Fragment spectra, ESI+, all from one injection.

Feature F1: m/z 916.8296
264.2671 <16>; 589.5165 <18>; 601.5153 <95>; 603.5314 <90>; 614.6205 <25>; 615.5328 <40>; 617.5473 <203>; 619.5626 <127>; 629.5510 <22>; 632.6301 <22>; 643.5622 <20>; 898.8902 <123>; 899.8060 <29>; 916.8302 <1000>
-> triacylglycerol; TG 55:3; C58H106O6; [M+NH4]+. Retention 650 s.
Annotated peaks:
  264.2671 C18H34N+
  589.5165 C38H69O4+
  603.5314 C39H71O4+
  614.6205 C42H80NO+
  615.5328 C40H71O4+
  617.5473 C40H73O4+
  619.5626 C40H75O4+
  629.5510 C41H73O4+
  632.6301 C42H82NO2+
  643.5622 C42H75O4+
  899.8060 C58H107O6+ (NH3 lost)
  916.8302 precursor

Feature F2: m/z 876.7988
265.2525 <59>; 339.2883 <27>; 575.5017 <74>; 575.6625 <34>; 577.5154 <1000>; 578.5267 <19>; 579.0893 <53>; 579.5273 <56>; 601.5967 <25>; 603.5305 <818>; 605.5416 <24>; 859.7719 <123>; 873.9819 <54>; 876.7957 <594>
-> Level 3: TG 52:2 | C55H102O6 | [M+NH4]+. Retention 636 s.
Annotated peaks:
  265.2525 C18H33O+
  575.5017 C37H67O4+
  859.7719 C55H103O6+ (NH3 lost)
  876.7957 precursor

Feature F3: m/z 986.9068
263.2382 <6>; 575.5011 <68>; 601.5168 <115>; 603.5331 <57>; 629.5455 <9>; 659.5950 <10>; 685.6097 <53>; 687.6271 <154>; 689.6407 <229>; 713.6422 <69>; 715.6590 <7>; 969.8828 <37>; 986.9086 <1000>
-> Level 3: TG 60:3 | C63H116O6 | [M+NH4]+. Retention 684 s.
Annotated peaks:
  575.5011 C37H67O4+
  601.5168 C39H69O4+
  603.5331 C39H71O4+
  659.5950 C43H79O4+
  685.6097 C45H81O4+
  687.6271 C45H83O4+
  689.6407 C45H85O4+
  713.6422 C47H85O4+
  969.8828 C63H117O6+ (NH3 lost)
  986.9086 precursor

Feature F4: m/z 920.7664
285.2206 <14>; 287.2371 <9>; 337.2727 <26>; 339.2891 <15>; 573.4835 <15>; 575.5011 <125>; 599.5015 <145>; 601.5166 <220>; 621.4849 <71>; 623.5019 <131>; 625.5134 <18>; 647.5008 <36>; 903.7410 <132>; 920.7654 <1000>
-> Lipid: TG 56:8 (C59H98O6, [M+NH4]+). Retention 604 s.
Annotated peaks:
  285.2206 C20H29O+
  287.2371 C20H31O+
  337.2727 C21H37O3+
  339.2891 C21H39O3+
  575.5011 C37H67O4+
  599.5015 C39H67O4+
  601.5166 C39H69O4+
  621.4849 C41H65O4+
  623.5019 C41H67O4+
  647.5008 C43H67O4+
  903.7410 C59H99O6+ (NH3 lost)
  920.7654 precursor

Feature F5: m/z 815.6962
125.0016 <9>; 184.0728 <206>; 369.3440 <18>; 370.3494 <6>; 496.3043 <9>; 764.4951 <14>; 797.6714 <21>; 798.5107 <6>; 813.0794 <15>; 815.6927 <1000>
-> sphingomyelin; SM 42:1;O2; C47H95N2O6P; [M+H]+. Retention 601 s.
Annotated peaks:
  184.0728 C5H15NO4P+
  815.6927 precursor

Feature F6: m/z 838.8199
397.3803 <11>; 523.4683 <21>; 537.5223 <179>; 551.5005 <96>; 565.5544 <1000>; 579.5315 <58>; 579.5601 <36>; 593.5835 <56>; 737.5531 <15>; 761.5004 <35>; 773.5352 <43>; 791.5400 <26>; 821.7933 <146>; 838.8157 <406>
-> Best ion formula, uncertain: C53H108NO5+. Retention 673 s.
Annotated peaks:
  537.5223 C35H69O3+
  565.5544 C37H73O3+
  593.5835 C39H77O3+
  821.7933 C53H105O5+ (NH3 lost)
  838.8157 precursor

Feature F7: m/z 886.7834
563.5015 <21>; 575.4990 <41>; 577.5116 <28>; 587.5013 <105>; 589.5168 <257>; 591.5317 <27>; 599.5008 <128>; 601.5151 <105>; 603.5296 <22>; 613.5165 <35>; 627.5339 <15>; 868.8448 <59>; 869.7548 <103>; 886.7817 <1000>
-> Lipid: TG 53:4 (C56H100O6, [M+NH4]+). Retention 624 s.
Annotated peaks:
  563.5015 C36H67O4+
  587.5013 C38H67O4+
  589.5168 C38H69O4+
  591.5317 C38H71O4+
  599.5008 C39H67O4+
  613.5165 C40H69O4+
  627.5339 C41H71O4+
  869.7548 C56H101O6+ (NH3 lost)
  886.7817 precursor

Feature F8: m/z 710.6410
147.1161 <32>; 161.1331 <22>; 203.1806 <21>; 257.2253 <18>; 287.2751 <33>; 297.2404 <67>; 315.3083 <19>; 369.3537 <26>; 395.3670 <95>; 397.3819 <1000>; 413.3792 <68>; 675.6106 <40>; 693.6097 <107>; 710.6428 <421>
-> Ion C47H84NO3+, likely [M+NH4]+ of C47H80O3; structure open. Likely class: Steroids and steroid derivatives. Estimated probability 0.94. Retention 608 s.
Annotated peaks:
  395.3670 C29H47+
  397.3819 C29H49+
  413.3792 C29H49O+
  710.6428 precursor
Chance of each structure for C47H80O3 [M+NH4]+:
  CCC=CCC=CCC=CCCCCCCCC(=O)OC1(O)CCCC2CCC3C4CCC(C(C)CCC(CC)C(C)C)C4(C)CCC3C21C, p=0.07
  CCCCCC=CC=CC(O)CCCCCCCC(=O)OC1CCC2(C)C(=CCC3C2CCC2(C)C(C(C)CCC(CC)C(C)C)CCC32)C1 (in silico), p=0.06
  CCCCCC(O)C=CC=CCCCCCCCC(=O)OC1CCC2(C)C(=CCC3C2CCC2(C)C(C(C)CCC(CC)C(C)C)CCC32)C1 (in silico), p=0.05
  CCCCCC1OC1CC=CCCCCCCCC(=O)OC1CCC2(C)C(=CCC3C2CCC2(C)C(C(C)CCC(CC)C(C)C)CCC32)C1 (in silico), p=0.04
  other, p=0.78

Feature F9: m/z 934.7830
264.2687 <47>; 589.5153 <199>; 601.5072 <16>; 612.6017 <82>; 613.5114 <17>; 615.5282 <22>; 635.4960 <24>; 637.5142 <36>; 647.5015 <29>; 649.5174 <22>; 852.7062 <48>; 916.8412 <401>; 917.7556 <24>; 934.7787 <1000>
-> triacylglycerol; TG 57:8; C60H100O6; [M+NH4]+. Retention 613 s.
Annotated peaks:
  264.2687 C18H34N+
  647.5015 C43H67O4+
  649.5174 C43H69O4+
  852.7062 C54H94NO6+ (C6H10 lost)
  917.7556 C60H101O6+ (NH3 lost)
  934.7787 precursor

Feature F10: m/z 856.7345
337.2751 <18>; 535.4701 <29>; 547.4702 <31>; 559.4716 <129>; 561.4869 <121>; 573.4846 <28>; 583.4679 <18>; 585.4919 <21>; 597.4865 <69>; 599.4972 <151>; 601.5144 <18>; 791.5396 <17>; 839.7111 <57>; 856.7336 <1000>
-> [M+NH4]+ of TG 51:5, C54H94O6 (rule-based lipid annotation). Retention 599 s.
Annotated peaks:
  337.2751 C21H37O3+
  535.4701 C34H63O4+
  547.4702 C35H63O4+
  559.4716 C36H63O4+
  561.4869 C36H65O4+
  573.4846 C37H65O4+
  585.4919 C38H65O4+
  597.4865 C39H65O4+
  839.7111 C54H95O6+ (NH3 lost)
  856.7336 precursor

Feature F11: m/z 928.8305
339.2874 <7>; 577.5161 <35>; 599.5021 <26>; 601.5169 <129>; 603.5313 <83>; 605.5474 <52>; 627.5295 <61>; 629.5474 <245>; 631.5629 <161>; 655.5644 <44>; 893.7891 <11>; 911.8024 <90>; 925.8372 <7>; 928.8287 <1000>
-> [M+NH4]+ of TG 56:4, C59H106O6 (rule-based lipid annotation). Only the total of carbons and double bonds is known. Retention 645 s.
Annotated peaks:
  577.5161 C37H69O4+
  599.5021 C39H67O4+
  601.5169 C39H69O4+
  603.5313 C39H71O4+
  605.5474 C39H73O4+
  629.5474 C41H73O4+
  631.5629 C41H75O4+
  655.5644 C43H75O4+
  911.8024 C59H107O6+ (NH3 lost)
  928.8287 precursor

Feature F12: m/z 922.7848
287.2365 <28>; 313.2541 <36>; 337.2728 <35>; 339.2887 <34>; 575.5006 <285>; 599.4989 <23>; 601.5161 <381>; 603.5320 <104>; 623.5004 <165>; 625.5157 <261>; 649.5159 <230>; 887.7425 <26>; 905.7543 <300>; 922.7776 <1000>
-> Level 3: TG 56:7 | C59H100O6 | [M+NH4]+. Retention 614 s.
Annotated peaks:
  287.2365 C20H31O+
  313.2541 C22H33O+
  337.2728 C21H37O3+
  339.2887 C21H39O3+
  575.5006 C37H67O4+
  601.5161 C39H69O4+
  603.5320 C39H71O4+
  623.5004 C41H67O4+
  625.5157 C41H69O4+
  649.5159 C43H69O4+
  905.7543 C59H101O6+ (NH3 lost)
  922.7776 precursor

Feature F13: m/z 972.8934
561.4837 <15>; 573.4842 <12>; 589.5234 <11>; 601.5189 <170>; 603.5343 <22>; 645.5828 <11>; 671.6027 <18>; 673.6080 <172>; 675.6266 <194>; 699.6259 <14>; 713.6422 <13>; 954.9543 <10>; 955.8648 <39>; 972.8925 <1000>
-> Lipid: TG 59:3 (C62H114O6, [M+NH4]+). Retention 676 s.
Annotated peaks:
  589.5234 C38H69O4+
  601.5189 C39H69O4+
  603.5343 C39H71O4+
  645.5828 C42H77O4+
  675.6266 C44H83O4+
  699.6259 C46H83O4+
  713.6422 C47H85O4+
  955.8648 C62H115O6+ (NH3 lost)
  972.8925 precursor

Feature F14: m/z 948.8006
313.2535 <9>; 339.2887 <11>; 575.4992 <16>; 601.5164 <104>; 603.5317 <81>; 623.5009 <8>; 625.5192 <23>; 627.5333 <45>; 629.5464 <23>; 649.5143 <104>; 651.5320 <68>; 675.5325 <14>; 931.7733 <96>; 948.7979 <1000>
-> triacylglycerol; TG 58:8; C61H102O6; [M+NH4]+. Retention 618 s.
Annotated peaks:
  313.2535 C22H33O+
  339.2887 C21H39O3+
  601.5164 C39H69O4+
  603.5317 C39H71O4+
  623.5009 C41H67O4+
  625.5192 C41H69O4+
  627.5333 C41H71O4+
  651.5320 C43H71O4+
  675.5325 C45H71O4+
  931.7733 C61H103O6+ (NH3 lost)
  948.7979 precursor

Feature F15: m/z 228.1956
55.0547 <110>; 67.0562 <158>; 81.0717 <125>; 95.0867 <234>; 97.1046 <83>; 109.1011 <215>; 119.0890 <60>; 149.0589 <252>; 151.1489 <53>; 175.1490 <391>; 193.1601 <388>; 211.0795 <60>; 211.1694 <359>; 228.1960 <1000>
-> Composition C13H26NO2+; not identified further. Likely class: Fatty Acyls. Estimated probability 1.00. Retention 1086 s.
Annotated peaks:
  55.0547 C4H7+
  109.1011 C8H13+
  151.1489 C11H19+ (C2H7NO2 lost)
  175.1490 C13H19+ (2 H2O + NH3 lost)
  193.1601 C13H21O+ (H2O + NH3 lost)
  211.1694 C13H23O2+ (NH3 lost)
  228.1960 precursor

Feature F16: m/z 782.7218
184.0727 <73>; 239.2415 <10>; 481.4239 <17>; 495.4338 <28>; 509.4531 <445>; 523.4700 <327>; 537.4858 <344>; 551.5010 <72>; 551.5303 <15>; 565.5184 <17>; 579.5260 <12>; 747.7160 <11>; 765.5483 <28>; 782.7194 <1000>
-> Level 3: TG 45:0 | C48H92O6 | [M+NH4]+. Retention 614 s.
Annotated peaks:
  523.4700 C33H63O4+
  537.4858 C34H65O4+
  551.5010 C35H67O4+
  782.7194 precursor

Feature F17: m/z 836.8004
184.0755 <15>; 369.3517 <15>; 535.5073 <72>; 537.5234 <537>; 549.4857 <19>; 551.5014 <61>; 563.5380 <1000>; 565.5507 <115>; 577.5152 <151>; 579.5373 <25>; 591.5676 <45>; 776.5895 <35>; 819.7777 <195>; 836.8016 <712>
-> Best ion formula, uncertain: C53H106NO5+. Retention 661 s.
Annotated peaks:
  535.5073 C35H67O3+
  537.5234 C35H69O3+
  551.5014 C35H67O4+
  563.5380 C37H71O3+
  591.5676 C39H75O3+
  819.7777 C53H103O5+ (NH3 lost)
  836.8016 precursor

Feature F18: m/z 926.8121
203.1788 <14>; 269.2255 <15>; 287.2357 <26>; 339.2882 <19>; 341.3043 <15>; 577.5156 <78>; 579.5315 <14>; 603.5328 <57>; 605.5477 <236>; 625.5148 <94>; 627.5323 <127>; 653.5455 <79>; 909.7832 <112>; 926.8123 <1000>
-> Composition C59H108NO6+; not identified further. Likely class: Glycerolipids. Estimated probability 0.99. Retention 638 s.
Annotated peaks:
  203.1788 C15H23+
  269.2255 C20H29+
  287.2357 C20H31O+
  339.2882 C21H39O3+
  341.3043 C21H41O3+
  577.5156 C37H69O4+
  579.5315 C37H71O4+
  603.5328 C39H71O4+
  605.5477 C39H73O4+
  627.5323 C41H71O4+
  926.8123 precursor

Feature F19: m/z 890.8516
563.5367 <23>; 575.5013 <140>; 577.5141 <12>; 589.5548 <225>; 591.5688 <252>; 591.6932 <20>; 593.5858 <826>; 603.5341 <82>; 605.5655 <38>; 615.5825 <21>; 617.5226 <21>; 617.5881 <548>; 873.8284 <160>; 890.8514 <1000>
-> Best ion formula, uncertain: C57H112NO5+. Retention 676 s.
Annotated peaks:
  589.5548 C39H73O3+
  591.5688 C39H75O3+
  593.5858 C39H77O3+
  617.5881 C41H77O3+
  873.8284 C57H109O5+ (NH3 lost)
  890.8514 precursor

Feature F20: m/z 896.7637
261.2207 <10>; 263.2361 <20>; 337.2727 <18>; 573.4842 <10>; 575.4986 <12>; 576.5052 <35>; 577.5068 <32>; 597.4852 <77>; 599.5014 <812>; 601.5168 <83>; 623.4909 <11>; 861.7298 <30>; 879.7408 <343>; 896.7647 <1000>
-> [M+NH4]+ of TG 54:6, C57H98O6 (rule-based lipid annotation). Retention 603 s.
Annotated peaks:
  597.4852 C39H65O4+
  599.5014 C39H67O4+
  601.5168 C39H69O4+
  879.7408 C57H99O6+ (NH3 lost)
  896.7647 precursor

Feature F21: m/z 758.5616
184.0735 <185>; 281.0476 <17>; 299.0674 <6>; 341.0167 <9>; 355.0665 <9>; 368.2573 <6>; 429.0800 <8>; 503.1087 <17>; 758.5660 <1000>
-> Lipid PC 34:2 (C42H80NO8P, [M+H]+); chains and positions are not fixed. Estimated probability 0.93. Retention 870 s.
Annotated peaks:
  184.0735 C5H15NO4P+
  758.5660 precursor

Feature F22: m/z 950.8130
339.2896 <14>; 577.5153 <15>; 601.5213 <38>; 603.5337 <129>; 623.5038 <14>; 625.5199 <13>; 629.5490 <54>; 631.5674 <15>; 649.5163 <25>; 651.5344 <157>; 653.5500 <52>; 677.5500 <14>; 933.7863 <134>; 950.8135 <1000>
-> Lipid: TG 58:7 (C61H104O6, [M+NH4]+). Retention 628 s.
Annotated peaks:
  339.2896 C21H39O3+
  601.5213 C39H69O4+
  603.5337 C39H71O4+
  623.5038 C41H67O4+
  625.5199 C41H69O4+
  629.5490 C41H73O4+
  631.5674 C41H75O4+
  649.5163 C43H69O4+
  651.5344 C43H71O4+
  653.5500 C43H73O4+
  677.5500 C45H73O4+
  933.7863 C61H105O6+ (NH3 lost)
  950.8135 precursor

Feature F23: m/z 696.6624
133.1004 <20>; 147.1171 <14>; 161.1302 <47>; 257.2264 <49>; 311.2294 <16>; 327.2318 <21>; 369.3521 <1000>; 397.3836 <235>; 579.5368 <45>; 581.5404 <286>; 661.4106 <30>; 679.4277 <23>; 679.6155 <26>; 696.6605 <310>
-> Level 3: CE 20:1 | C47H82O2 | [M+NH4]+. Retention 683 s.
Annotated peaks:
  257.2264 C19H29+
  369.3521 C27H45+
  397.3836 C29H49+
  696.6605 precursor

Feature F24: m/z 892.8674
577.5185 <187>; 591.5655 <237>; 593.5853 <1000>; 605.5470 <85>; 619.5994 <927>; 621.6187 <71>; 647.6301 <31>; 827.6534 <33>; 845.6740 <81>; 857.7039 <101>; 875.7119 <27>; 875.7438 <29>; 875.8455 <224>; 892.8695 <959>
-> Best ion formula, uncertain: C57H114NO5+. Retention 691 s.
Annotated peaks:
  593.5853 C39H77O3+
  619.5994 C41H79O3+
  621.6187 C41H81O3+
  875.8455 C57H111O5+ (NH3 lost)
  892.8695 precursor

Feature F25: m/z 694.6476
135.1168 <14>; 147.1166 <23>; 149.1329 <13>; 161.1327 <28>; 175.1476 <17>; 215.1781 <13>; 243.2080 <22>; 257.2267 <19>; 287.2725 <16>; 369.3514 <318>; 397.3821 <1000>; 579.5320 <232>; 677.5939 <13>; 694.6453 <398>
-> Composition C47H84NO2+; not identified further. Likely class: Steroids and steroid derivatives. Estimated probability 1.00. Retention 663 s.
Annotated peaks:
  369.3514 C27H45+
  397.3821 C29H49+
  694.6453 precursor

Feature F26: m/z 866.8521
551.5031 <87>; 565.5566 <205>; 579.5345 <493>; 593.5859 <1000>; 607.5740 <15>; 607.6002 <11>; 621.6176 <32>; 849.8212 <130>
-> Best ion formula, uncertain: C55H112NO5+. Retention 688 s.
Annotated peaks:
  565.5566 C37H73O3+
  593.5859 C39H77O3+

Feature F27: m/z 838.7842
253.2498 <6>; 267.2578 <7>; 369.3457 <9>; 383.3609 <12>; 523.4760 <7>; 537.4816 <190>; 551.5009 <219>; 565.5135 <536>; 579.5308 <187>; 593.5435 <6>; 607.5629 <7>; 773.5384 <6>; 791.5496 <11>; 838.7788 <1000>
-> triacylglycerol; TG 49:0; C52H100O6; [M+NH4]+. Retention 644 s.
Annotated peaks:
  551.5009 C35H67O4+
  838.7788 precursor

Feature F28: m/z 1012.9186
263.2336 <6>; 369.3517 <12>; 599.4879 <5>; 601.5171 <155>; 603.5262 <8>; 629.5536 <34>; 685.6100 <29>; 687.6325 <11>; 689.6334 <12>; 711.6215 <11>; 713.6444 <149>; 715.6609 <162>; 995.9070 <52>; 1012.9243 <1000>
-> [M+NH4]+ of TG 62:4, C65H118O6 (rule-based lipid annotation). Retention 684 s.
Annotated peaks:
  369.3517 C27H45+
  601.5171 C39H69O4+
  629.5536 C41H73O4+
  685.6100 C45H81O4+
  687.6325 C45H83O4+
  713.6444 C47H85O4+
  715.6609 C47H87O4+
  995.9070 C65H119O6+ (NH3 lost)
  1012.9243 precursor

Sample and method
Source: Rattus norvegicus
Sample: genotype: high capacity runner; method: reversed phase LC-QTOF; treatment: ad libitum feeding; feeding state: Fast; time: 52 weeks of diet; material: plasma
Project: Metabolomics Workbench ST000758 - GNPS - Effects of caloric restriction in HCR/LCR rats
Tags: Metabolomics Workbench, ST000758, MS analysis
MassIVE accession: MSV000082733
